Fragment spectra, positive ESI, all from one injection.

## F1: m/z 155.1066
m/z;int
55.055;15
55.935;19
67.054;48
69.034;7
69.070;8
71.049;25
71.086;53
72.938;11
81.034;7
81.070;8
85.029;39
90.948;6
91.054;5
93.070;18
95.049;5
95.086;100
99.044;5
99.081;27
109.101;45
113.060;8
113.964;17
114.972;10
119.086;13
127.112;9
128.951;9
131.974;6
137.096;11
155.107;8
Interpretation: Composition C9H15O2+; not identified further. Confidence 1.00.
Annotated peaks: 155.107 precursor; 137.096 C9H13O+ loss of H2O; 127.112 C8H15O+ loss of CO; 119.086 C9H11+ loss of 2 H2O; 113.060 C6H9O2+ loss of C3H6; 109.101 C8H13+ loss of CH2O2; 99.081 C6H11O+ loss of C3H4O; 99.044 C5H7O2+ loss of C4H8; 95.086 C7H11+ loss of C2H4O2; 95.049 C6H7O+ loss of C3H8O; 93.070 C7H9+ loss of C2H6O2; 91.054 C7H7+ loss of C2H8O2; 85.029 C4H5O2+ loss of C5H10; 81.070 C6H9+ loss of C3H6O2; 81.034 C5H5O+ loss of C4H10O; 71.086 C5H11+ loss of C4H4O2; 71.049 C4H7O+ loss of C5H8O; 69.070 C5H9+ loss of C4H6O2; 69.034 C4H5O+ loss of C5H10O; 67.054 C5H7+ loss of C4H8O2; 55.055 C4H7+ loss of C5H8O2

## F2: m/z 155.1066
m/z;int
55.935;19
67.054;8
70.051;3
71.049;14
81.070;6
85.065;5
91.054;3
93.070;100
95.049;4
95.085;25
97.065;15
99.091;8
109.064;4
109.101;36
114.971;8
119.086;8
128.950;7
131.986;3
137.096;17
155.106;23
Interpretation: Composition C9H15O2+; not identified further. Confidence 1.00.
Annotated peaks: 155.106 precursor; 137.096 C9H13O+ loss of H2O; 119.086 C9H11+ loss of 2 H2O; 109.101 C8H13+ loss of CH2O2; 97.065 C6H9O+ loss of C3H6O; 95.085 C7H11+ loss of C2H4O2; 93.070 C7H9+ loss of C2H6O2; 85.065 C5H9O+ loss of C4H6O; 81.070 C6H9+ loss of C3H6O2; 71.049 C4H7O+ loss of C5H8O; 67.054 C5H7+ loss of C4H8O2

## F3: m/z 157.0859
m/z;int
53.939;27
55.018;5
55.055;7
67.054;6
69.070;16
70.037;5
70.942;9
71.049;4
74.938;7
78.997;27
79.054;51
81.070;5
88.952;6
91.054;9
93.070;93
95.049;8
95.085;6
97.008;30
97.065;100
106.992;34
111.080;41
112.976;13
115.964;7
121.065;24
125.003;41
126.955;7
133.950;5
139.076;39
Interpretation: Ion C8H13O3+, likely [M+H]+ of C8H12O3; structure open. Confidence 0.93.
Chance of each structure for C8H12O3 [M+H]+: 5-(3-oxobutyl)oxolan-2-one, CC(=O)CCC1CCC(=O)O1 0.16; 6-(2-oxopropyl)oxan-2-one, CC(=O)CC1CCCC(=O)O1 0.06; something else 0.78
Annotated peaks: 139.076 C8H11O2+ loss of H2O; 121.065 C8H9O+ loss of 2 H2O; 111.080 C7H11O+ loss of CH2O2; 97.065 C6H9O+ loss of C2H4O2; 95.085 C7H11+ loss of CH2O3; 95.049 C6H7O+ loss of C2H6O2; 93.070 C7H9+ loss of CH2O2 + H2O; 91.054 C7H7+ loss of CH6O3; 81.070 C6H9+ loss of C2H4O3; 79.054 C6H7+ loss of C2H6O3; 71.049 C4H7O+ loss of C4H6O2; 69.070 C5H9+ loss of C3H4O3; 67.054 C5H7+ loss of C3H6O3; 55.055 C4H7+ loss of C4H6O3; 55.018 C3H3O+ loss of C5H10O2

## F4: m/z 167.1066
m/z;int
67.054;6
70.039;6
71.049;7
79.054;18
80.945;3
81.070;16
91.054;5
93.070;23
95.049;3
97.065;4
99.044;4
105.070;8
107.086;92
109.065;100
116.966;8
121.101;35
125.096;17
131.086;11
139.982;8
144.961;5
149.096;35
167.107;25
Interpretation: Composition C10H15O2+; not identified further. Confidence 1.00.
Annotated peaks: 167.107 precursor; 149.096 C10H13O+ loss of H2O; 131.086 C10H11+ loss of 2 H2O; 125.096 C8H13O+ loss of C2H2O; 121.101 C9H13+ loss of CH2O2; 109.065 C7H9O+ loss of C3H6O; 107.086 C8H11+ loss of C2H4O2; 105.070 C8H9+ loss of C2H6O2; 97.065 C6H9O+ loss of C4H6O; 93.070 C7H9+ loss of C3H6O2; 91.054 C7H7+ loss of C3H8O2; 81.070 C6H9+ loss of C4H6O2; 79.054 C6H7+ loss of C4H8O2; 71.049 C4H7O+ loss of C6H8O; 67.054 C5H7+ loss of C5H8O2

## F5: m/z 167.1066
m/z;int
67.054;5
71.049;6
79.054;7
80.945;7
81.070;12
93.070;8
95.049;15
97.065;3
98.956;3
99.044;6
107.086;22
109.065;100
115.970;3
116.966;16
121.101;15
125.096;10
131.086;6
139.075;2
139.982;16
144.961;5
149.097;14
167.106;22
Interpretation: Composition C10H15O2+; not identified further. Confidence 1.00.
Annotated peaks: 167.106 precursor; 149.097 C10H13O+ loss of H2O; 131.086 C10H11+ loss of 2 H2O; 125.096 C8H13O+ loss of C2H2O; 121.101 C9H13+ loss of CH2O2; 109.065 C7H9O+ loss of C3H6O; 107.086 C8H11+ loss of C2H4O2; 99.044 C5H7O2+ loss of C5H8; 95.049 C6H7O+ loss of C4H8O; 93.070 C7H9+ loss of C3H6O2; 81.070 C6H9+ loss of C4H6O2; 79.054 C6H7+ loss of C4H8O2; 71.049 C4H7O+ loss of C6H8O; 67.054 C5H7+ loss of C5H8O2

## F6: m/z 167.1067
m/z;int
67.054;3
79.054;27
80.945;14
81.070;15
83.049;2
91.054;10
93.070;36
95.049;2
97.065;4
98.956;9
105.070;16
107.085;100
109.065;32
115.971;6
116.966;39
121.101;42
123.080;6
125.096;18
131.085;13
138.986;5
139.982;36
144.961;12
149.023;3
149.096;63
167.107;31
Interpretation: Composition C10H15O2+; not identified further. Confidence 1.00.
Annotated peaks: 167.107 precursor; 149.096 C10H13O+ loss of H2O; 131.085 C10H11+ loss of 2 H2O; 125.096 C8H13O+ loss of C2H2O; 123.080 C8H11O+ loss of C2H4O; 121.101 C9H13+ loss of CH2O2; 109.065 C7H9O+ loss of C3H6O; 107.085 C8H11+ loss of C2H4O2; 105.070 C8H9+ loss of C2H6O2; 97.065 C6H9O+ loss of C4H6O; 93.070 C7H9+ loss of C3H6O2; 91.054 C7H7+ loss of C3H8O2; 81.070 C6H9+ loss of C4H6O2; 79.054 C6H7+ loss of C4H8O2

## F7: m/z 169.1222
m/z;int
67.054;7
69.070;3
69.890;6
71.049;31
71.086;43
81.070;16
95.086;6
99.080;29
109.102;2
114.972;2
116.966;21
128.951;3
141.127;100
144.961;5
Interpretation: Composition C10H17O2+; not identified further. Confidence 1.00.
Annotated peaks: 141.127 C9H17O+ loss of CO; 99.080 C6H11O+ loss of C4H6O; 95.086 C7H11+ loss of C3H6O2; 81.070 C6H9+ loss of C4H8O2; 71.086 C5H11+ loss of C5H6O2; 71.049 C4H7O+ loss of C6H10O; 67.054 C5H7+ loss of C5H10O2

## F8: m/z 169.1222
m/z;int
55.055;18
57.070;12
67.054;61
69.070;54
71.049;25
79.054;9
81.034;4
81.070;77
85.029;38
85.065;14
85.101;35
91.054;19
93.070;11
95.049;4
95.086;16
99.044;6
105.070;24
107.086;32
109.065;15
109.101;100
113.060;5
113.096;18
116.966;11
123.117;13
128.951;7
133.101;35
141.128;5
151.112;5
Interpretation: Composition C10H17O2+; not identified further. Confidence 1.00.
Annotated peaks: 151.112 C10H15O+ loss of H2O; 141.128 C9H17O+ loss of CO; 133.101 C10H13+ loss of 2 H2O; 123.117 C9H15+ loss of CH2O2; 113.096 C7H13O+ loss of C3H4O; 113.060 C6H9O2+ loss of C4H8; 109.101 C8H13+ loss of C2H4O2; 109.065 C7H9O+ loss of C3H8O; 107.086 C8H11+ loss of C2H6O2; 105.070 C8H9+ loss of C2H8O2; 99.044 C5H7O2+ loss of C5H10; 95.086 C7H11+ loss of C3H6O2; 95.049 C6H7O+ loss of C4H10O; 93.070 C7H9+ loss of C3H8O2; 91.054 C7H7+ loss of C3H10O2; 85.101 C6H13+ loss of C4H4O2; 85.065 C5H9O+ loss of C5H8O; 85.029 C4H5O2+ loss of C6H12; 81.070 C6H9+ loss of C4H8O2; 81.034 C5H5O+ loss of C5H12O; 79.054 C6H7+ loss of C4H10O2; 71.049 C4H7O+ loss of C6H10O; 69.070 C5H9+ loss of C5H8O2; 67.054 C5H7+ loss of C5H10O2; 57.070 C4H9+ loss of C6H8O2; 55.055 C4H7+ loss of C6H10O2

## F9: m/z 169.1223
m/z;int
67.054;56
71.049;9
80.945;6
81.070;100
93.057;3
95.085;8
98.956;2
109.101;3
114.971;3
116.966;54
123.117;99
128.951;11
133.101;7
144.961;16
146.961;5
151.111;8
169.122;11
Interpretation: Composition C10H17O2+; not identified further. Confidence 1.00.
Annotated peaks: 169.122 precursor; 151.111 C10H15O+ loss of H2O; 133.101 C10H13+ loss of 2 H2O; 123.117 C9H15+ loss of CH2O2; 95.085 C7H11+ loss of C3H6O2; 81.070 C6H9+ loss of C4H8O2; 71.049 C4H7O+ loss of C6H10O; 67.054 C5H7+ loss of C5H10O2

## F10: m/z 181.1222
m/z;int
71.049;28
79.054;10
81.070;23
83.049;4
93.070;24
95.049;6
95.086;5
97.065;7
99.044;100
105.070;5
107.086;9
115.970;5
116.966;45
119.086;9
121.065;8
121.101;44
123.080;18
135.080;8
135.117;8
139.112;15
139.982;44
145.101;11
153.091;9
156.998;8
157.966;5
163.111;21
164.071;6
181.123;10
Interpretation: Composition C11H17O2+; not identified further. Confidence 0.97.
Annotated peaks: 181.123 precursor; 163.111 C11H15O+ loss of H2O; 153.091 C9H13O2+ loss of C2H4; 145.101 C11H13+ loss of 2 H2O; 139.112 C9H15O+ loss of C2H2O; 135.117 C10H15+ loss of CH2O2; 135.080 C9H11O+ loss of C2H6O; 123.080 C8H11O+ loss of C3H6O; 121.101 C9H13+ loss of C2H4O2; 121.065 C8H9O+ loss of C3H8O; 119.086 C9H11+ loss of C2H6O2; 107.086 C8H11+ loss of C3H6O2; 105.070 C8H9+ loss of C3H8O2; 99.044 C5H7O2+ loss of C6H10; 97.065 C6H9O+ loss of C5H8O; 95.086 C7H11+ loss of C4H6O2; 95.049 C6H7O+ loss of C5H10O; 93.070 C7H9+ loss of C4H8O2; 83.049 C5H7O+ loss of C6H10O; 81.070 C6H9+ loss of C5H8O2; 79.054 C6H7+ loss of C5H10O2; 71.049 C4H7O+ loss of C7H10O

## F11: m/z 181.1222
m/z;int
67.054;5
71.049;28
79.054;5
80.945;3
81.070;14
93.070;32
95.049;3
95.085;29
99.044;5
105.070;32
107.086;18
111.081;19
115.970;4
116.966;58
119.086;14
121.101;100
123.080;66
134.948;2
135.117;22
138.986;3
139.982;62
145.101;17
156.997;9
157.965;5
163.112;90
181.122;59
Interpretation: Composition C11H17O2+; not identified further. Confidence 1.00.
Annotated peaks: 181.122 precursor; 163.112 C11H15O+ loss of H2O; 145.101 C11H13+ loss of 2 H2O; 135.117 C10H15+ loss of CH2O2; 123.080 C8H11O+ loss of C3H6O; 121.101 C9H13+ loss of C2H4O2; 119.086 C9H11+ loss of C2H6O2; 111.081 C7H11O+ loss of C4H6O; 107.086 C8H11+ loss of C3H6O2; 105.070 C8H9+ loss of C3H8O2; 99.044 C5H7O2+ loss of C6H10; 95.085 C7H11+ loss of C4H6O2; 93.070 C7H9+ loss of C4H8O2; 81.070 C6H9+ loss of C5H8O2; 79.054 C6H7+ loss of C5H10O2; 71.049 C4H7O+ loss of C7H10O; 67.054 C5H7+ loss of C6H10O2

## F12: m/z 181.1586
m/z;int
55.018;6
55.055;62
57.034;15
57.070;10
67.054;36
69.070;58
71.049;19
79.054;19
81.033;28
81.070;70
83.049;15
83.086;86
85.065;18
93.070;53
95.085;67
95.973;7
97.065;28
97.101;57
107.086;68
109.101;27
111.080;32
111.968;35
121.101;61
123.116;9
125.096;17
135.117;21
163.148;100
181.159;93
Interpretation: Composition C12H21O+; not identified further. Confidence 1.00.
Annotated peaks: 181.159 precursor; 163.148 C12H19+ loss of H2O; 135.117 C10H15+ loss of C2H6O; 125.096 C8H13O+ loss of C4H8; 123.116 C9H15+ loss of C3H6O; 121.101 C9H13+ loss of C3H8O; 111.080 C7H11O+ loss of C5H10; 109.101 C8H13+ loss of C4H8O; 107.086 C8H11+ loss of C4H10O; 97.101 C7H13+ loss of C5H8O; 97.065 C6H9O+ loss of C6H12; 95.085 C7H11+ loss of C5H10O; 93.070 C7H9+ loss of C5H12O; 85.065 C5H9O+ loss of C7H12; 83.086 C6H11+ loss of C6H10O; 83.049 C5H7O+ loss of C7H14; 81.070 C6H9+ loss of C6H12O; 81.033 C5H5O+ loss of C7H16; 79.054 C6H7+ loss of C6H14O; 71.049 C4H7O+ loss of C8H14; 69.070 C5H9+ loss of C7H12O; 67.054 C5H7+ loss of C7H14O; 57.070 C4H9+ loss of C8H12O; 57.034 C3H5O+ loss of C9H16; 55.055 C4H7+ loss of C8H14O; 55.018 C3H3O+ loss of C9H18
